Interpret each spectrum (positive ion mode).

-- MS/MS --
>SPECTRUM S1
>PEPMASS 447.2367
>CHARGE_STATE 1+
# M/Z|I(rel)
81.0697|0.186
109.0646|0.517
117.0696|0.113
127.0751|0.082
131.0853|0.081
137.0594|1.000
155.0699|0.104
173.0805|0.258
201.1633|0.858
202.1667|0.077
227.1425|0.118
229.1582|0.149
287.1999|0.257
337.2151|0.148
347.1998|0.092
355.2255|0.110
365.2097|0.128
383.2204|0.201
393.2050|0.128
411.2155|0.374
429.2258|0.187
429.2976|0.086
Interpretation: The ion is C25H35O7+. Estimated probability 0.98. Retention 6.6 min.
Fragment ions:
81.0697 C6H9+
109.0646 C7H9O+
117.0696 C9H9+
127.0751 C7H11O2+
131.0853 C10H11+
137.0594 C8H9O2+
155.0699 C8H11O3+
173.0805 C8H13O4+
201.1633 C15H21+
227.1425 C16H19O+
229.1582 C16H21O+
287.1999 C19H27O2+
337.2151 C23H29O2+
347.1998 C24H27O2+
355.2255 C23H31O3+
365.2097 C24H29O3+
383.2204 C24H31O4+
393.2050 C25H29O4+
411.2155 C25H31O5+
429.2258 C25H33O6+

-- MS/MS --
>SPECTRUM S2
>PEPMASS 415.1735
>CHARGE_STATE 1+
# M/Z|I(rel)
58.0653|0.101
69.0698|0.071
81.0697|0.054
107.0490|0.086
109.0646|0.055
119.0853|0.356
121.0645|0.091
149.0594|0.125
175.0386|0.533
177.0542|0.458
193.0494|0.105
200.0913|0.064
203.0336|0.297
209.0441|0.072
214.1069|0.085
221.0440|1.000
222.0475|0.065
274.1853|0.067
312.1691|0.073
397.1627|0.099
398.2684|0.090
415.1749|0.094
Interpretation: The ion is C23H27O7+. Estimated probability 0.95. Retention 6.6 min.
Fragment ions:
69.0698 C5H9+
81.0697 C6H9+
107.0490 C7H7O+
109.0646 C7H9O+
119.0853 C9H11+
121.0645 C8H9O+
149.0594 C9H9O2+
175.0386 C10H7O3+
177.0542 C10H9O3+
193.0494 C10H9O4+
203.0336 C11H7O4+
209.0441 C10H9O5+
221.0440 C11H9O5+
397.1627 C23H25O6+
415.1749 C23H27O7+ precursor

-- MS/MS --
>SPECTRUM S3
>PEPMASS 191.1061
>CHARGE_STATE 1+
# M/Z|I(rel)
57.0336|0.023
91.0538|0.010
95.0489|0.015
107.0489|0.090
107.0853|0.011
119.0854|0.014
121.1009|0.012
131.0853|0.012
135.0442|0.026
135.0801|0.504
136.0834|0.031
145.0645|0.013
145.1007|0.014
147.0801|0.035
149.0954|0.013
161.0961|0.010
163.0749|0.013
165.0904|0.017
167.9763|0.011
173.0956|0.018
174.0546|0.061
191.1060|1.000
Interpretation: The ion is C12H15O2+. Estimated probability 1.00. Retention 6.7 min.
Fragment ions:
57.0336 C3H5O+
107.0489 C7H7O+
135.0442 C8H7O2+
135.0801 C9H11O+
147.0801 C10H11O+
191.1060 C12H15O2+ precursor

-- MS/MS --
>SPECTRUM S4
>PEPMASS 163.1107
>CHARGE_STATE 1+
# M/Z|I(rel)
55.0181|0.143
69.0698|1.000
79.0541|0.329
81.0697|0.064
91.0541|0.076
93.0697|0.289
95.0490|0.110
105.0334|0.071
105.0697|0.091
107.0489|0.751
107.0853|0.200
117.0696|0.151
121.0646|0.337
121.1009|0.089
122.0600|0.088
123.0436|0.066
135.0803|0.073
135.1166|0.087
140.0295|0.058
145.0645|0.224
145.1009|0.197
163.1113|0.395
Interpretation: The ion is C11H15O+. Estimated probability 0.99. Retention 6.5 min.
Fragment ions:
55.0181 C3H3O+
69.0698 C5H9+
79.0541 C6H7+
81.0697 C6H9+
91.0541 C7H7+
93.0697 C7H9+
95.0490 C6H7O+
105.0334 C7H5O+
105.0697 C8H9+
107.0489 C7H7O+
107.0853 C8H11+
117.0696 C9H9+
121.0646 C8H9O+
121.1009 C9H13+
135.0803 C9H11O+
135.1166 C10H15+
145.1009 C11H13+
163.1113 C11H15O+ precursor

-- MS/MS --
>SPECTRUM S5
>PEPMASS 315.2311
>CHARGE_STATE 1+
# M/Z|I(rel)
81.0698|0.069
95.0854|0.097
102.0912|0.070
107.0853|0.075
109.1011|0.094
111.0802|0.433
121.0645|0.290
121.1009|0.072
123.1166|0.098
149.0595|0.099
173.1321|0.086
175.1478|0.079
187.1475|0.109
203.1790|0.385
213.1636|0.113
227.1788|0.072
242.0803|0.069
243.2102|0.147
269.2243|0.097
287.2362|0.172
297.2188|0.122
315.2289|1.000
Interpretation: No confident match or formula. Retention 6.7 min.

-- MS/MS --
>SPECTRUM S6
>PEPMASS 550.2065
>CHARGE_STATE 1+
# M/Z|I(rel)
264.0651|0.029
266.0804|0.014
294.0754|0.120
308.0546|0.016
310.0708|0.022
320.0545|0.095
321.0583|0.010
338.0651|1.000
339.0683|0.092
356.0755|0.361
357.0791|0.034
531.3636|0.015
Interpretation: Unassigned. Retention 6.6 min.

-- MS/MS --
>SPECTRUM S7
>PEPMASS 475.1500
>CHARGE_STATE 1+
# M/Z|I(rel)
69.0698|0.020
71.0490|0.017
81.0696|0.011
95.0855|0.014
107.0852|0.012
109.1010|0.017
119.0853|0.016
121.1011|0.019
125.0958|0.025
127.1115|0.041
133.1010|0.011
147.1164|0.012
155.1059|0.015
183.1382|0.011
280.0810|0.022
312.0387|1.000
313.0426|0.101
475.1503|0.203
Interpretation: No confident match or formula. Retention 6.4 min.

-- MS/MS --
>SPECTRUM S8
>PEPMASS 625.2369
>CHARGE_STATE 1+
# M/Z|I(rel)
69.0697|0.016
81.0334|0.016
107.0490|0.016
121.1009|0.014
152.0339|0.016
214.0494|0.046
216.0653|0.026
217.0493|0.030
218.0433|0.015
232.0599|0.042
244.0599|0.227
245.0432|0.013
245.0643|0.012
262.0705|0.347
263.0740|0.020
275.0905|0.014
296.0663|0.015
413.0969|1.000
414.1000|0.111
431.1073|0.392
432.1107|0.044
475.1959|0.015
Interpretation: No confident match or formula. Retention 6.6 min.

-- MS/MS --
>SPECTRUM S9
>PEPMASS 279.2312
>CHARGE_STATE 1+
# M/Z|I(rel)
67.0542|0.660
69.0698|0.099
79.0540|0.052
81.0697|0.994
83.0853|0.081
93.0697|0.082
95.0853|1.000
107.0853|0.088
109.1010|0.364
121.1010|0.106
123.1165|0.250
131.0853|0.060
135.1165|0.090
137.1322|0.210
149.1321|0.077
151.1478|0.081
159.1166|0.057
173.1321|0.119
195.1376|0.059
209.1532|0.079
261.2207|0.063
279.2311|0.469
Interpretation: The ion is C18H31O2+. Estimated probability 1.00. Retention 6.5 min.
Fragment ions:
67.0542 C5H7+
69.0698 C5H9+
79.0540 C6H7+
81.0697 C6H9+
83.0853 C6H11+
93.0697 C7H9+
95.0853 C7H11+
107.0853 C8H11+
109.1010 C8H13+
121.1010 C9H13+
123.1165 C9H15+
131.0853 C10H11+
135.1165 C10H15+
137.1322 C10H17+
149.1321 C11H17+
151.1478 C11H19+
195.1376 C12H19O2+
209.1532 C13H21O2+
261.2207 C18H29O+
279.2311 C18H31O2+ precursor

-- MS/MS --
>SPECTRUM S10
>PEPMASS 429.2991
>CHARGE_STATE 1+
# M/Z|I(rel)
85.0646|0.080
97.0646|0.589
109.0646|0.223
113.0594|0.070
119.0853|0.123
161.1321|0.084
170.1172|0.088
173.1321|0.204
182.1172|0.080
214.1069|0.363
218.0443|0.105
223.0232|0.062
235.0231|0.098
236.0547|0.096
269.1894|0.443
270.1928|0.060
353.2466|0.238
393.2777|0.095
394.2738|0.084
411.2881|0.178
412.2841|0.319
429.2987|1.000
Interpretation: Ion C27H41O4+, likely [M+H]+ of C27H40O4; structure open. Estimated probability 0.96. Retention 6.3 min.
Fragment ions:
85.0646 C5H9O+
97.0646 C6H9O+
109.0646 C7H9O+
113.0594 C6H9O2+
119.0853 C9H11+
161.1321 C12H17+
173.1321 C13H17+
269.1894 C19H25O+
353.2466 C24H33O2+
393.2777 C27H37O2+
411.2881 C27H39O3+
429.2987 C27H41O4+ precursor
Candidates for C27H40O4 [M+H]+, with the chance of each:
CC1C2C(CC3C4CCC5=CC(=O)CCC5(C)C4CCC32C)OC12CCC(C)(CO)O2 (in silico) (6%)
CC1C2C(CC3C4CC=C5CC(=O)CCC5(C)C4CCC32C)OC12CCC(C)(O)CO2 (4%)
CC(CCC1OC2CC3C4CCC5=CC(=O)CCC5(C)C4CCC3(C)C2C1C)C(=O)O (4%)
not listed (86%)

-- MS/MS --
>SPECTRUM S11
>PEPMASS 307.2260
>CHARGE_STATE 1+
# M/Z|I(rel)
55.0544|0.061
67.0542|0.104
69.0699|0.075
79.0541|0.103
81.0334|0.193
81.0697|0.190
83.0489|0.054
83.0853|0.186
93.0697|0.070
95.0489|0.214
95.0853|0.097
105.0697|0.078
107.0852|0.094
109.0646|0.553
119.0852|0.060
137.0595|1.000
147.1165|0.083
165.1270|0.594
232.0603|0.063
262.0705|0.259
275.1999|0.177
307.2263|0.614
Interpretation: The ion is C19H31O3+. Estimated probability 1.00. Retention 6.6 min.
Fragment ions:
55.0544 C4H7+
67.0542 C5H7+
69.0699 C5H9+
79.0541 C6H7+
81.0334 C5H5O+
81.0697 C6H9+
83.0489 C5H7O+
83.0853 C6H11+
93.0697 C7H9+
95.0489 C6H7O+
95.0853 C7H11+
105.0697 C8H9+
107.0852 C8H11+
109.0646 C7H9O+
119.0852 C9H11+
137.0595 C8H9O2+
147.1165 C11H15+
165.1270 C11H17O+
275.1999 C18H27O2+
307.2263 C19H31O3+ precursor

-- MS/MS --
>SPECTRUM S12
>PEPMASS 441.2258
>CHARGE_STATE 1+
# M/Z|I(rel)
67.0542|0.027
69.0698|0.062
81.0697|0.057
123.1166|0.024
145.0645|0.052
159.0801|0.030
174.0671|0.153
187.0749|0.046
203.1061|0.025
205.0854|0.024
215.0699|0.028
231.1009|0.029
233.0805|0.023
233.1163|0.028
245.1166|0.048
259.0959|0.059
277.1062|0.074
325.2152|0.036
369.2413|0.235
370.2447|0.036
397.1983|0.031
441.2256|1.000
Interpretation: Best ion formula, uncertain: C26H33O6+. Estimated probability 0.77. Retention 6.3 min.
Fragment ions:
67.0542 C5H7+
69.0698 C5H9+
81.0697 C6H9+
123.1166 C9H15+
145.0645 C10H9O+
159.0801 C11H11O+
174.0671 C11H10O2+•
187.0749 C12H11O2+
203.1061 C13H15O2+
205.0854 C12H13O3+
215.0699 C13H11O3+
231.1009 C14H15O3+
233.0805 C13H13O4+
233.1163 C14H17O3+
245.1166 C15H17O3+
259.0959 C15H15O4+
277.1062 C15H17O5+
325.2152 C22H29O2+
369.2413 C24H33O3+
441.2256 C26H33O6+ precursor

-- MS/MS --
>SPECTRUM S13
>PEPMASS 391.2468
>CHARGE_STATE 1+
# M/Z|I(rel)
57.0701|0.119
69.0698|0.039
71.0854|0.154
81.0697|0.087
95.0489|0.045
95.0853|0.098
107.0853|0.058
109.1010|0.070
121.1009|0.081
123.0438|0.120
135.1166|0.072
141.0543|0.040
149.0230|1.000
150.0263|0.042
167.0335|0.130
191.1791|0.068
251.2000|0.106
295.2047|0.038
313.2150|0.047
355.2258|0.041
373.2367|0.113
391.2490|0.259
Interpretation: The ion is C23H35O5+. Estimated probability 1.00. Retention 6.6 min.
Fragment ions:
57.0701 C4H9+
71.0854 C5H11+
81.0697 C6H9+
95.0489 C6H7O+
95.0853 C7H11+
107.0853 C8H11+
109.1010 C8H13+
121.1009 C9H13+
123.0438 C7H7O2+
135.1166 C10H15+
149.0230 C8H5O3+
167.0335 C8H7O4+
191.1791 C14H23+
251.2000 C16H27O2+
313.2150 C21H29O2+
355.2258 C23H31O3+
373.2367 C23H33O4+
391.2490 C23H35O5+ precursor

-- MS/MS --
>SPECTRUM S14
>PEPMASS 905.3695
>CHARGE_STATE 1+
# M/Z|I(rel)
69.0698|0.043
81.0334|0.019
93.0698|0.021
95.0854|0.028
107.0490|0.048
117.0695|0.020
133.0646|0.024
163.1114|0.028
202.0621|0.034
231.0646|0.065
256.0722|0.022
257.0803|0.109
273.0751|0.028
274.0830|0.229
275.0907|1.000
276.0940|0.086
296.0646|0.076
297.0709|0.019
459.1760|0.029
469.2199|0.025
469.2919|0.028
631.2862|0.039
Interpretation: No confident match or formula. Retention 6.6 min.

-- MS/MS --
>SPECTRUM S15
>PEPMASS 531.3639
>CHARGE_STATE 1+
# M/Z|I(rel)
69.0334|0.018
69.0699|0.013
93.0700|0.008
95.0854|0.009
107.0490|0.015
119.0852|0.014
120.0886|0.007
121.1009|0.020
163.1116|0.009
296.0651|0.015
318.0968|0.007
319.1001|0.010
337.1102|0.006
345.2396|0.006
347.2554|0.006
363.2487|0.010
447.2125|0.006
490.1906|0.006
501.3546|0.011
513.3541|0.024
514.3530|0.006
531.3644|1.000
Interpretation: Ion C30H52NaO6+, likely [M+Na]+ of C30H52O6; structure open. Estimated probability 0.94. Retention 6.5 min.
Fragment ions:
69.0334 C4H5O+
69.0699 C5H9+
93.0700 C7H9+
95.0854 C7H11+
107.0490 C7H7O+
119.0852 C9H11+
121.1009 C9H13+
163.1116 C11H15O+
345.2396 C20H34NaO3+
347.2554 C20H36NaO3+
363.2487 C20H36NaO4+
501.3546 C29H50NaO5+
513.3541 C30H50NaO5+
531.3644 C30H52NaO6+ precursor

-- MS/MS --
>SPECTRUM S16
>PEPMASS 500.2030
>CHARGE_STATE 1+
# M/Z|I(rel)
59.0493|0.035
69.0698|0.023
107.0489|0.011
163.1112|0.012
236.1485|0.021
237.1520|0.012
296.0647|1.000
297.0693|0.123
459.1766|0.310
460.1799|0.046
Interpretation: Unknown. Retention 6.5 min.

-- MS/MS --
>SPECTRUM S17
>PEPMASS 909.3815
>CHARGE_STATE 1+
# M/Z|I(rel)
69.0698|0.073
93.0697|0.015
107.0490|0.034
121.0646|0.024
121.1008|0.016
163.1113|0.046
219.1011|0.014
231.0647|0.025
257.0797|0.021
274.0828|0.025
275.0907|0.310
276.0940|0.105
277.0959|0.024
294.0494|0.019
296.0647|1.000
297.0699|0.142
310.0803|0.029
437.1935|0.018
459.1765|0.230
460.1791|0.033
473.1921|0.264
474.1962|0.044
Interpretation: Unknown. Retention 6.6 min.

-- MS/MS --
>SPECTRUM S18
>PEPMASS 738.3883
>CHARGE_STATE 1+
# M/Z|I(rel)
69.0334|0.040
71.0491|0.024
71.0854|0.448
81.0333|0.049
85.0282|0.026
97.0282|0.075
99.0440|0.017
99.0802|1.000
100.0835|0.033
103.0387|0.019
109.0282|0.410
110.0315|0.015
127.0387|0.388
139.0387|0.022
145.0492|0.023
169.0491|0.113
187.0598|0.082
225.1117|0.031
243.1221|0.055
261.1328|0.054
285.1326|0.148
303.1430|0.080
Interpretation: Ion C34H60NO16+, likely [M+NH4]+ of C34H56O16; structure open. Estimated probability 0.99. Retention 6.7 min.
Fragment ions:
71.0854 C5H11+
81.0333 C5H5O+
97.0282 C5H5O2+
99.0802 C6H11O+
109.0282 C6H5O2+
127.0387 C6H7O3+
169.0491 C8H9O4+
187.0598 C8H11O5+
243.1221 C12H19O5+
261.1328 C12H21O6+
285.1326 C14H21O6+
303.1430 C14H23O7+

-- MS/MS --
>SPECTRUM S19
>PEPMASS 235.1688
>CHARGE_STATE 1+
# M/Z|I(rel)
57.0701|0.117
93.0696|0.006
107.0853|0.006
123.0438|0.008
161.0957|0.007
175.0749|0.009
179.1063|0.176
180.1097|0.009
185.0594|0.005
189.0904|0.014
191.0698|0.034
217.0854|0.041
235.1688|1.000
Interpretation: Ion C15H23O2+, likely [M+H]+ of C15H22O2; structure open. Estimated probability 0.95. Retention 6.7 min.
Fragment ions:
57.0701 C4H9+
123.0438 C7H7O2+
179.1063 C11H15O2+
235.1688 C15H23O2+ precursor
Candidates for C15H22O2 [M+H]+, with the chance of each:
3,5-Ditert-butyl-4-hydroxybenzaldehyde, CC(C)(C)c1cc(C=O)cc(C(C)(C)C)c1O (38%)
3,5-Di-tert-butylsalicylaldehyde, CC(C)(C)c1cc(C=O)c(O)c(C(C)(C)C)c1 (19%)
3,5-Di-tert-butylbenzoic acid, CC(C)(C)c1cc(C(=O)O)cc(C(C)(C)C)c1 (4%)
not listed (39%)

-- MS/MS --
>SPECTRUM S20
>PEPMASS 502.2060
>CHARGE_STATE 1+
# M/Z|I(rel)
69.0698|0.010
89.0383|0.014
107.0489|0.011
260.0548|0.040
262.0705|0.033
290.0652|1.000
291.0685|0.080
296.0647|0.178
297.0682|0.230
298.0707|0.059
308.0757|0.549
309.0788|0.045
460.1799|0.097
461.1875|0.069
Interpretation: Unknown. Retention 6.3 min.

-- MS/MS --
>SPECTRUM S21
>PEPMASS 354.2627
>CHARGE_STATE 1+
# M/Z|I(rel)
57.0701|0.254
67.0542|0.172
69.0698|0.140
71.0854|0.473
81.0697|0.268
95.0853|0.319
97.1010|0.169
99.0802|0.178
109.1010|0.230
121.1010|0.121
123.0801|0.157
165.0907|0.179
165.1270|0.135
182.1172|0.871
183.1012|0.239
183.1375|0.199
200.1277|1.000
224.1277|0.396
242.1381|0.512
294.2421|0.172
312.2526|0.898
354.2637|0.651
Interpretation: The ion is C20H36NO4+. Estimated probability 1.00. Retention 6.6 min.
Fragment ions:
57.0701 C4H9+
67.0542 C5H7+
69.0698 C5H9+
71.0854 C5H11+
81.0697 C6H9+
95.0853 C7H11+
97.1010 C7H13+
99.0802 C6H11O+
109.1010 C8H13+
121.1010 C9H13+
123.0801 C8H11O+
165.0907 C10H13O2+
165.1270 C11H17O+
182.1172 C10H16NO2+
183.1012 C10H15O3+
183.1375 C11H19O2+
200.1277 C10H18NO3+
224.1277 C12H18NO3+
242.1381 C12H20NO4+
294.2421 C18H32NO2+
312.2526 C18H34NO3+
354.2637 C20H36NO4+ precursor

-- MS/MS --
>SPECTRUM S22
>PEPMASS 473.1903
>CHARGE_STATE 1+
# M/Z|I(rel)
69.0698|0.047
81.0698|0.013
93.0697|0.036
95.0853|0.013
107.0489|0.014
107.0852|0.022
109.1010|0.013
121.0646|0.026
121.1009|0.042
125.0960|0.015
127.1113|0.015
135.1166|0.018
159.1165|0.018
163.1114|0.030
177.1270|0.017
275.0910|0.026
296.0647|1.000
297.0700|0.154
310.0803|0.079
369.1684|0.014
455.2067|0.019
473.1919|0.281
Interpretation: Not annotated. Retention 6.6 min.

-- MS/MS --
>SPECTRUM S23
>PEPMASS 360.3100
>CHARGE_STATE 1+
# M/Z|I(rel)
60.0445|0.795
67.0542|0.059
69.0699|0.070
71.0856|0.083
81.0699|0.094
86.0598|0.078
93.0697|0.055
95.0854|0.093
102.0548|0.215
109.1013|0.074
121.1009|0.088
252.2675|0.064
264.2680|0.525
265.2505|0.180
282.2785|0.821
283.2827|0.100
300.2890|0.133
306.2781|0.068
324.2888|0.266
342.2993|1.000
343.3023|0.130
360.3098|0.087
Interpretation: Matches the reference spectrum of Cer 20:0;O3: C20H41NO4, ion [M+H]+. Retention 6.6 min.
Fragment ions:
60.0445 C2H6NO+
67.0542 C5H7+
69.0699 C5H9+
71.0856 C5H11+
81.0699 C6H9+
86.0598 C4H8NO+
93.0697 C7H9+
95.0854 C7H11+
102.0548 C4H8NO2+
109.1013 C8H13+
121.1009 C9H13+
252.2675 C17H34N+
264.2680 C18H34N+
282.2785 C18H36NO+
300.2890 C18H38NO2+
306.2781 C20H36NO+
324.2888 C20H38NO2+
342.2993 C20H40NO3+
360.3098 C20H42NO4+ precursor

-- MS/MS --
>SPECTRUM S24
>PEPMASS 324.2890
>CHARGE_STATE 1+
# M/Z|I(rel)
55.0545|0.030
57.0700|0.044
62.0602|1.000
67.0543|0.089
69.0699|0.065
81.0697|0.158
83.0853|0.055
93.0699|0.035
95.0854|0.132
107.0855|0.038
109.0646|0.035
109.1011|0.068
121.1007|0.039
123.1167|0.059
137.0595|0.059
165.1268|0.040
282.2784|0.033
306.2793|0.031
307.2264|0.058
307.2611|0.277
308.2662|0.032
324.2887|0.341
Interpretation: The ion is C20H38NO2+. Class: Organonitrogen compounds. Estimated probability 1.00. Possibly an in-source product of S23. Retention 6.6 min.
Fragment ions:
57.0700 C4H9+
62.0602 C2H8NO+
67.0543 C5H7+
69.0699 C5H9+
81.0697 C6H9+
83.0853 C6H11+
95.0854 C7H11+
109.1011 C8H13+
123.1167 C9H15+
137.0595 C8H9O2+
324.2887 C20H38NO2+ precursor

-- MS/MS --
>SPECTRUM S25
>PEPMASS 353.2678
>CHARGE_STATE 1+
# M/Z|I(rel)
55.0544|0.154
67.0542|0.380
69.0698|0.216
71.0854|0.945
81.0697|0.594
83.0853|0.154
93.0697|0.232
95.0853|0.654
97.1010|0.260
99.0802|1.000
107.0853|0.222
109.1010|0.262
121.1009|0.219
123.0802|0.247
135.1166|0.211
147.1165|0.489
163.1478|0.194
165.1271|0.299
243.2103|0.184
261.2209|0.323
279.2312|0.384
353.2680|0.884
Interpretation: The ion is C21H37O4+. Estimated probability 1.00. Retention 6.5 min.
Fragment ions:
55.0544 C4H7+
67.0542 C5H7+
69.0698 C5H9+
71.0854 C5H11+
81.0697 C6H9+
83.0853 C6H11+
93.0697 C7H9+
95.0853 C7H11+
97.1010 C7H13+
99.0802 C6H11O+
107.0853 C8H11+
109.1010 C8H13+
121.1009 C9H13+
123.0802 C8H11O+
135.1166 C10H15+
147.1165 C11H15+
163.1478 C12H19+
165.1271 C11H17O+
243.2103 C18H27+
261.2209 C18H29O+
279.2312 C18H31O2+
353.2680 C21H37O4+ precursor

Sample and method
Organism or sample type: Alternaria
MS platform: Q Exactive
Time: 3 weeks
Material: fungal culture extract
Extract: ethyl acetate
Method: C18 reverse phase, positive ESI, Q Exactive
Project: Chemical and Genetic Fungal Diversity
Repository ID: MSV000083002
